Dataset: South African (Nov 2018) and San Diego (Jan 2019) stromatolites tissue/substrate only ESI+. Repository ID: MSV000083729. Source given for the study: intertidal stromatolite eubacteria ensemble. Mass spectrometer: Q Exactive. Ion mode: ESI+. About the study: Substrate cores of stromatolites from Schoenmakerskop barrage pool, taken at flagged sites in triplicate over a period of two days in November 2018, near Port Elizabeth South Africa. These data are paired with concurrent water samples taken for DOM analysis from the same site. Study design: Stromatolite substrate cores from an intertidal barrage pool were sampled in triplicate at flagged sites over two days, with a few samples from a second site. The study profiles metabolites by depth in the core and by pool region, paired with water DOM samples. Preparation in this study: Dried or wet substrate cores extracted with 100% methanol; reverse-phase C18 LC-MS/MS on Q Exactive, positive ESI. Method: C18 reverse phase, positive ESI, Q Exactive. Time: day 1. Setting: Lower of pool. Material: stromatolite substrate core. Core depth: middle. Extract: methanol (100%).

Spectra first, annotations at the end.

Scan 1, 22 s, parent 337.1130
above 70% of base peak: 175.0601 [C7H11O5+] | 10-30%: 111.0441 [C6H7O2+]; 97.0284 [C5H5O2+]; 139.0390 [C7H7O3+]; 85.0285 [C4H5O2+]; 157.0495 [C7H9O4+] | below 10%: 127.0389 [C6H7O3+]; 93.0335; 277.0888; 145.0497; 91.0390
Scan 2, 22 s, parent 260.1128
above 70% of base peak: 260.1129 [precursor] | 30-70%: 214.1072 [C10H16NO4+] | 10-30%: 186.0760 [C8H12NO4+] | below 10%: 160.0969 [C7H14NO3+]; 183.0888 [C9H13NO3+•]; 201.0999; 166.0866 [C9H12NO2+]; 155.0940; 168.0654 [C8H10NO3+]; 157.0432; 154.0863 [C8H12NO2+]; 216.1170; 140.0707 [C7H10NO2+]; 185.0982
Scan 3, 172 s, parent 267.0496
above 70% of base peak: 221.9913 [C10H9BrN+] | 30-70%: 267.0490 [precursor] | 10-30%: 143.0728 [C10H9N+•] | below 10%: 209.1161; 191.1063
Scan 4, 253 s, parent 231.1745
above 70% of base peak: 231.1745 [precursor] | 30-70%: 213.1639 [C16H21+] | 10-30%: 147.1167 [C11H15+]; 133.1013 [C10H13+]; 105.0701 [C8H9+]; 91.0543 [C7H7+]; 145.1013 [C11H13+]; 171.1170 [C13H15+] | below 10%: 93.0700 [C7H9+]; 119.0856 [C9H11+]; 157.1013 [C12H13+]; 121.1010 [C9H13+]; 131.0854 [C10H11+]; 81.0701 [C6H9+]
Scan 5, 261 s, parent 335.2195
above 70% of base peak: 335.2191 [precursor] | 10-30%: 167.0676 [C7H12NaO3+]; 142.9387 | below 10%: 317.2098 [C18H30NaO3+]; 81.0698 [C6H9+]; 299.1993; 274.2133; 95.0855 [C7H11+]; 86.1141; 105.0687
Scan 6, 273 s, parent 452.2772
above 70% of base peak: 311.2578 [C19H35O3+] | 10-30%: 280.2633 [C18H34NO+]; 237.2211 [C16H29O+]; 129.0545 [C6H9O3+] | below 10%: 155.0101 [C3H8O5P+]; 81.0700 [C6H9+]; 95.0856 [C7H11+]; 121.1012 [C9H13+]; 135.1169 [C10H15+]; 97.1012 [C7H13+]; 198.0515; 109.1014 [C8H13+]; 83.0857 [C6H11+]; 98.9842 [H4O4P+]
Scan 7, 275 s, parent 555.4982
above 70% of base peak: 81.0700 [C6H9+]; 95.0855 [C7H11+]; 121.1010 [C9H13+] | 30-70%: 483.4566 [C34H59O+]; 135.1166 [C10H15+]; 109.1012 [C8H13+]; 501.4657 [C34H61O2+]; 107.0851 [C8H11+]; 93.0697 [C7H9+] | 10-30%: 79.0544 [C6H7+]; 149.1323 [C11H17+]; 123.1164 [C9H15+]; 133.1010 [C10H13+]; 85.0648 [C5H9O+]
Scan 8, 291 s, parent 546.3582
above 70% of base peak: 184.0732 [C5H15NO4P+] | 30-70%: 236.1493 | 10-30%: 100.1120 [C6H14N+]; 144.1018 [C7H14NO2+]; 162.1127 [C7H16NO3+] | below 10%: 86.0963 [C5H12N+]; 91.0542 [C7H7+]; 93.0699 [C7H9+]; 79.0544 [C6H7+]; 124.9998 [C2H6O4P+]; 459.2984; 105.0700; 81.0698; 104.1067
Scan 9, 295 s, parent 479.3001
above 70% of base peak: 303.2317 [C20H31O2+] | 30-70%: 151.1116 [C10H15O+]; 479.3006 [precursor] | 10-30%: 85.0284 [C4H5O2+]; 275.2369 [C19H31O+] | below 10%: 177.1274 [C12H17O+]; 149.0958 [C10H13O+]; 321.2424 [C20H33O3+]; 163.1120 [C11H15O+]; 87.0441; 377.2681; 107.0853; 147.1165; 121.1012
Scan 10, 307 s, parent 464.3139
above 70% of base peak: 292.2994 [C20H38N+]; 310.3102 [C20H40NO+] | 30-70%: 446.3017 [C23H45NO5P+]; 464.3124 [precursor] | below 10%: 81.0700 [C6H9+]; 84.0806 [C5H10N+]; 95.0854 [C7H11+]; 390.2773 [C20H41NO4P+]; 155.0103 [C3H8O5P+]; 98.9842 [H4O4P+]; 370.3975; 424.8385
Scan 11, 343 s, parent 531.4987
above 70% of base peak: 81.0700 [C6H9+]; 95.0855 [C7H11+]; 477.4665 [C32H61O2+] | 30-70%: 135.1167 [C10H15+]; 109.1012 [C8H13+]; 459.4560 [C32H59O+]; 121.1011 [C9H13+]; 149.1325 [C11H17+]; 97.1013 [C7H13+] | 10-30%: 93.0700 [C7H9+]; 123.1168 [C9H15+]; 83.0856 [C6H11+]; 107.0855 [C8H11+]; 163.1479 [C12H19+]
Scan 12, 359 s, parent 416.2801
above 70% of base peak: 398.2689 [C25H36NO3+] | 30-70%: 182.0811 [C9H12NO3+]; 85.0649; 95.0855 | 10-30%: 332.2220 [C20H30NO3+]; 208.0968 [C11H14NO3+]; 183.0888; 161.1324 [C12H17+]; 224.1279 [C12H18NO3+] | below 10%: 168.0655 [C8H10NO3+]; 119.0855 [C9H11+]; 250.1435 [C14H20NO3+]; 416.2811 [precursor]; 222.1123 [C12H16NO3+]
Scan 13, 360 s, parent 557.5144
above 70% of base peak: 81.0700 [C6H9+]; 95.0855 [C7H11+] | 30-70%: 135.1168 [C10H15+]; 109.1011 [C8H13+]; 121.1011 [C9H13+]; 485.4723 [C34H61O+]; 503.4829 [C34H63O2+]; 123.1167 [C9H15+] | 10-30%: 149.1326 [C11H17+]; 107.0857 [C8H11+]; 93.0698 [C7H9+]; 97.1013 [C7H13+]; 83.0855 [C6H11+]; 79.0543 [C6H7+]
Scan 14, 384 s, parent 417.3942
above 70% of base peak: 95.0856 [C7H11+]; 81.0701 [C6H9+] | 30-70%: 109.1012 [C8H13+]; 97.1012 [C7H13+]; 83.0857 [C6H11+]; 121.1012 [C9H13+]; 123.1168 [C9H15+] | 10-30%: 135.1168 [C10H15+]; 111.1168 [C8H15+]; 345.3517 [C25H45+]; 93.0699 [C7H9+]; 137.1325 [C10H17+]; 149.1325 [C11H17+]; 79.0544 [C6H7+]
Scan 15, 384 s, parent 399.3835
above 70% of base peak: 95.0856 [C7H11+]; 81.0700 [C6H9+] | 30-70%: 109.1012 [C8H13+]; 97.1012 [C7H13+]; 83.0857 [C6H11+]; 123.1169 [C9H15+]; 121.1012 [C9H13+] | 10-30%: 135.1170 [C10H15+]; 111.1169 [C8H15+]; 345.3513 [C25H45+]; 107.0857 [C8H11+]; 137.1326 [C10H17+]; 93.0699 [C7H9+]; 79.0545 [C6H7+]
Scan 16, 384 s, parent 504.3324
above 70% of base peak: 85.0286 [C4H5O2+] | 30-70%: 131.0854 [C10H11+]; 91.0543 [C7H7+]; 95.0855 [C7H11+]; 119.0852 [C9H11+]; 93.0699 [C7H9+]; 133.1015 [C10H13+] | 10-30%: 171.1166 [C13H15+]; 157.1010 [C12H13+]; 159.1169 [C12H15+]; 79.0543 [C6H7+]; 105.0698 [C8H9+]; 81.0701 [C6H9+]; 145.1013 [C11H13+]
Scan 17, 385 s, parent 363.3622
above 70% of base peak: 95.0856 [C7H11+]; 81.0699 [C6H9+] | 30-70%: 109.1012 [C8H13+]; 90.9766 | 10-30%: 251.0471; 158.9641; 363.3623 [precursor]; 97.1014 [C7H13+]; 121.1012 [C9H13+]; 83.0855 [C6H11+]; 123.1168 [C9H15+]; 135.1167 [C10H15+]; 345.3527 [C25H45+]; 107.0855 [C8H11+]
Scan 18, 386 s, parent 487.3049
above 70% of base peak: 311.2365 [C22H31O+]; 85.0285 [C4H5O2+] | 30-70%: 293.2262 [C22H29+]; 131.0855 [C10H11+]; 487.3026 [precursor]; 227.1795 [C17H23+] | 10-30%: 133.1014 [C10H13+]; 171.1169 [C13H15+]; 145.1011 [C11H13+]; 91.0542 [C7H7+]; 269.2261 [C20H29+]; 159.1164 [C12H15+]; 157.1009 [C12H13+]; 213.1639 [C16H21+]
Scan 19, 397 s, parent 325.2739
above 70% of base peak: 325.2737 [precursor] | 30-70%: 115.0389 [C5H7O3+] | 10-30%: 81.0700 [C6H9+]; 95.0854 [C7H11+]; 121.1011 [C9H13+]; 279.2690 [C19H35O+]; 93.0699 [C7H9+]; 135.1166 [C10H15+]; 109.1012 [C8H13+]; 97.1012 [C7H13+]; 83.0857 [C6H11+]; 107.0853 [C8H11+] | below 10%: 149.1326 [C11H17+]; 123.1168 [C9H15+]
Scan 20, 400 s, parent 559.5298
above 70% of base peak: 81.0701 [C6H9+]; 505.4977 [C34H65O2+]; 95.0856 [C7H11+] | 30-70%: 135.1169 [C10H15+]; 121.1011 [C9H13+]; 109.1012 [C8H13+]; 487.4868 [C34H63O+]; 97.1011 [C7H13+]; 149.1324 [C11H17+]; 83.0857 [C6H11+] | 10-30%: 123.1170 [C9H15+]; 107.0859 [C8H11+]; 93.0699 [C7H9+]; 79.0544 [C6H7+]

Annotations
1 (337.1130): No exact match. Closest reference: 4-hydroxy-5-[[(2R,3R,4S,5S,6R)-3,4,5-trihydroxy-6-(hydroxymethyl)oxan-2-yl]oxymethyl]oxolan-2-one, O=C1CC(O)C(COC2OC(CO)C(O)C(O)C2O)O1 ([M+H]+ 295.1024), shifted by +42.0106 (+C2H2O). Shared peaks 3, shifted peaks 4. Formula C13H20O10, [M+H]+. The scaffold is a hypothesis.
2 (260.1128): Ion C11H18NO6+, likely [M+H]+ of C11H17NO6; structure open.
Ranked candidates for C11H17NO6 [M+H]+: COC1=C(NC(C)C(=O)O)CC(O)(CO)CC1=O: 25% | COC1=C(N(C)CC(=O)O)CC(O)(CO)CC1=O (in silico): 6% | none of these: 69%
3 (267.0496): Ion C12H16BrN2+, likely [M+H]+ of C12H15BrN2; structure open. Likely class: Indoles and derivatives.
Ranked candidates for C12H15BrN2 [M+H]+: 5-Bromo-DMT, CN(C)CCc1c[nH]c2ccc(Br)cc12: 25% | 2-(6-bromo-1H-indol-3-yl)-N,N-dimethylethanamine, CN(C)CCc1c[nH]c2cc(Br)ccc12: 7% | none of these: 68%
4 (231.1745): Ion formula C16H23O+; adduct and structure open.
5 (335.2195): Ion formula C18H32NaO4+; adduct and structure open.
6 (452.2772): lysophosphatidylethanolamine; LPE 16:1; C21H42NO7P; [M+H]+. Double-bond position and branching are not determined.
7 (555.4982): Ion C34H67O5+, likely [M+H]+ of C34H66O5; structure open.
8 (546.3582): Lipid: LPC 20:3 (C28H52NO7P, [M+H]+).
9 (479.3001): Ion formula C27H43O7+; adduct and structure open.
10 (464.3139): Ion C23H47NO6P+, likely [M+H]+ of C23H46NO6P; structure open. Likely class: Glycerophospholipids.
Ranked candidates for C23H46NO6P [M+H]+: CCCCCC=CCC=CCCCCCCCCNCCOP(=O)(O)OCC(O)CO (in silico): 13% | none of these: 87%
11 (531.4987): Ion C32H67O5+, likely [M+H]+ of C32H66O5; structure open.
12 (416.2801): C25H37NO4, [M+H]+: Piericidin-A1-CD or an isomer (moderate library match). CC=C(C)C(O)C(C)C=C(C)C=CCC(C)=CCc1[nH]c(OC)c(OC)c(=O)c1C. (Lipids and lipid-like molecules > Prenol lipids)
13 (557.5144): Ion C34H69O5+, likely [M+H]+ of C34H68O5; structure open.
Ranked candidates for C34H68O5 [M+H]+: 2-[2,2,3,3-tetrakis(2-hydroxyethyl)cyclotetracosyl]ethanol, OCCC1CCCCCCCCCCCCCCCCCCCCCC(CCO)(CCO)C1(CCO)CCO: 29% | cyclotetratriacontane-1,1,2,2,3-pentol, OC1CCCCCCCCCCCCCCCCCCCCCCCCCCCCCCCC(O)(O)C1(O)O: 7% | [2,2,3,3-tetrakis(hydroxymethyl)cyclononacosyl]methanol, OCC1CCCCCCCCCCCCCCCCCCCCCCCCCCC(CO)(CO)C1(CO)CO: 6% | none of these: 58%
14 (417.3942): Ion C25H53O4+, likely [M+H]+ of C25H52O4; structure open. Likely class: Fatty Acyls.
15 (399.3835): Ion C25H51O3+, likely [M+H]+ of C25H50O3; structure open.
16 (504.3324): Ion formula C29H46NO6+; adduct and structure open.
17 (363.3622): Ion formula C25H47O+; adduct and structure open.
18 (487.3049): Ion formula C29H43O6+; adduct and structure open.
19 (325.2739): Ion formula C20H37O3+; adduct and structure open.
20 (559.5298): Ion C34H71O5+, likely [M+H]+ of C34H70O5; structure open.
